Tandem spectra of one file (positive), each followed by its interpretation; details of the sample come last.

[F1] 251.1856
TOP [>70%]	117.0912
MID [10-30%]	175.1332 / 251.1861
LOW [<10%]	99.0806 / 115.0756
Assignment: Composition C12H27O5+; not identified further. RT 4.5 min.
Annotated peaks: 99.0806 = C6H11O+ | 115.0756 = C6H11O2+ | 117.0912 = C6H13O2+ | 175.1332 = C9H19O3+ | 251.1861 = precursor

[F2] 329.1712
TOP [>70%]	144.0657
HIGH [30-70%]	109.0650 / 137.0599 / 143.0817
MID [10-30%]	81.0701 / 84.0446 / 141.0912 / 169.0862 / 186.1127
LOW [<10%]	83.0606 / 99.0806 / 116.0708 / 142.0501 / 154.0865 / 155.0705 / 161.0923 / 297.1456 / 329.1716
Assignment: Likely formula C15H24N2O6 ([M+H]+, ion C15H25N2O6+). RT 4.5 min.
Possible structures for C15H24N2O6 [M+H]+ (probability): COC(=O)CCCCC=CC(=O)NC(CCC(N)=O)C(=O)OC (in silico) (0.13) | something else (0.87)
Annotated peaks: 81.0701 = C6H9+ | 83.0606 = C4H7N2+ | 84.0446 = C4H6NO+ | 99.0806 = C6H11O+ | 109.0650 = C7H9O+ | 116.0708 = C5H10NO2+ | 137.0599 = C8H9O2+ | 141.0912 = C8H13O2+ | 142.0501 = C6H8NO3+ | 143.0817 = C6H11N2O2+ | 144.0657 = C6H10NO3+ | 154.0865 = C8H12NO2+ | 155.0705 = C8H11O3+ | 161.0923 = C6H13N2O3+ | 169.0862 = C9H13O3+ | 186.1127 = C9H16NO3+ | 297.1456 = C14H21N2O5+ | 329.1716 = precursor

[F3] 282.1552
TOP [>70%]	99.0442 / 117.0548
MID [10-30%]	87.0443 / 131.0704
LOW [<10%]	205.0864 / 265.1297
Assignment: Likely formula C11H20O7 ([M+NH4]+, ion C11H24NO7+). RT 4.6 min.
Annotated peaks: 87.0443 = C4H7O2+ | 99.0442 = C5H7O2+ | 117.0548 = C5H9O3+ | 131.0704 = C6H11O3+

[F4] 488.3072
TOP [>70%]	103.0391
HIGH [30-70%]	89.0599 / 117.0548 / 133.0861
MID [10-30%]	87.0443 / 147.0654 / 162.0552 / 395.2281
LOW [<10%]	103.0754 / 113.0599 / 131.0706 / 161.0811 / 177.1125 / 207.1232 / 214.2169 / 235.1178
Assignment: Likely formula C21H42O11 ([M+NH4]+, ion C21H46NO11+). Class: Carboxylic acids and derivatives. RT 4.6 min.
Possible structures for C21H42O11 [M+NH4]+ (probability): CCOC(=O)COCCOCCOCCOCCOCCOCCOCCOCCOC (0.10) | CCOCCOCCOCCOCCOCCOCCOCCOCCOCC(=O)OC (0.05) | CC(C)(C)OC(=O)COCCOCCOCCOCCOCCOCCOCCOCO (in silico) (0.04) | something else (0.81)
Annotated peaks: 87.0443 = C4H7O2+ | 89.0599 = C4H9O2+ | 103.0391 = C4H7O3+ | 103.0754 = C5H11O2+ | 113.0599 = C6H9O2+ | 117.0548 = C5H9O3+ | 131.0706 = C6H11O3+ | 133.0861 = C6H13O3+ | 147.0654 = C6H11O4+ | 161.0811 = C7H13O4+ | 162.0552 = C9H8NO2+ | 177.1125 = C8H17O4+ | 207.1232 = C9H19O5+ | 214.2169 = C13H28NO+ | 235.1178 = C10H19O6+ | 395.2281 = C18H35O9+

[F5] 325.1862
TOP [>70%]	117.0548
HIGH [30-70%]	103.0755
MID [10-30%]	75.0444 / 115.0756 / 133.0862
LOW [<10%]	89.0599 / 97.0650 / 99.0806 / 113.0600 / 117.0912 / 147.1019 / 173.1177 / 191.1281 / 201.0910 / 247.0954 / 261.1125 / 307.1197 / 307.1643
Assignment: Likely formula C14H28O8 ([M+H]+, ion C14H29O8+). RT 4.6 min.
Possible structures for C14H28O8 [M+H]+ (probability): COCCOCCOCCOCCOCCOCC(=O)OC (0.16) | something else (0.84)
Annotated peaks: 75.0444 = C3H7O2+ | 89.0599 = C4H9O2+ | 97.0650 = C6H9O+ | 99.0806 = C6H11O+ | 103.0755 = C5H11O2+ | 113.0600 = C6H9O2+ | 115.0756 = C6H11O2+ | 117.0548 = C5H9O3+ | 117.0912 = C6H13O2+ | 133.0862 = C6H13O3+ | 147.1019 = C7H15O3+ | 173.1177 = C9H17O3+ | 191.1281 = C9H19O4+

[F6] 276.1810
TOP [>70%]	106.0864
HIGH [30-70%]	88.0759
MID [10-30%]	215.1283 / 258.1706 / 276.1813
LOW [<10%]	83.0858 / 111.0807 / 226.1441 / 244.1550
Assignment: Likely formula C13H25NO5 ([M+H]+, ion C13H26NO5+). RT 4.6 min.
Possible structures for C13H25NO5 [M+H]+ (probability): O=C(O)CCCCCCCC(=O)OCCNCCO (in silico) (0.19) | O=C(O)CCCCCCCC(=O)N(CCO)CCO (in silico) (0.05) | something else (0.76)
Annotated peaks: 83.0858 = C6H11+ | 88.0759 = C4H10NO+ | 106.0864 = C4H12NO2+ | 111.0807 = C7H11O+ | 215.1283 = C11H19O4+ | 226.1441 = C12H20NO3+ | 244.1550 = C12H22NO4+ | 258.1706 = C13H24NO4+ | 276.1813 = precursor

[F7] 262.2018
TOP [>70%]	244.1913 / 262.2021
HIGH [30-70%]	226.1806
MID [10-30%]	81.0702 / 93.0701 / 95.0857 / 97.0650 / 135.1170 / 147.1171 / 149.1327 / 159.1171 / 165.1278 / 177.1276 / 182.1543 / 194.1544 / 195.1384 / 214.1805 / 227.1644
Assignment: Composition C13H28NO4+; not identified further. RT 4.6 min.
Annotated peaks: 81.0702 = C6H9+ | 93.0701 = C7H9+ | 95.0857 = C7H11+ | 97.0650 = C6H9O+ | 135.1170 = C10H15+ | 147.1171 = C11H15+ | 149.1327 = C11H17+ | 159.1171 = C12H15+ | 165.1278 = C11H17O+ | 177.1276 = C12H17O+ | 182.1543 = C11H20NO+ | 194.1544 = C12H20NO+ | 195.1384 = C12H19O2+ | 214.1805 = C12H24NO2+ | 226.1806 = C13H24NO2+ | 227.1644 = C13H23O3+ | 244.1913 = C13H26NO3+ | 262.2021 = precursor

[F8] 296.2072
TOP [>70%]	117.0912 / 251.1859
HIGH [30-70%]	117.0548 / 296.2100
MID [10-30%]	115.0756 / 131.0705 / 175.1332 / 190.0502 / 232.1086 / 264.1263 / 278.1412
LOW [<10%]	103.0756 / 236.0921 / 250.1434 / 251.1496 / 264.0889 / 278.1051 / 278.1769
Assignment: Likely formula C13H26O6 ([M+NH4]+, ion C13H30NO6+). RT 4.6 min.
Annotated peaks: 103.0756 = C5H11O2+ | 115.0756 = C6H11O2+ | 117.0548 = C5H9O3+ | 117.0912 = C6H13O2+ | 131.0705 = C6H11O3+ | 175.1332 = C9H19O3+ | 251.1496 = C11H23O6+ | 251.1859 = C12H27O5+ | 296.2100 = precursor

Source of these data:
Source given for the study: environmental samples
Mass spectrometer: Q Exactive
Run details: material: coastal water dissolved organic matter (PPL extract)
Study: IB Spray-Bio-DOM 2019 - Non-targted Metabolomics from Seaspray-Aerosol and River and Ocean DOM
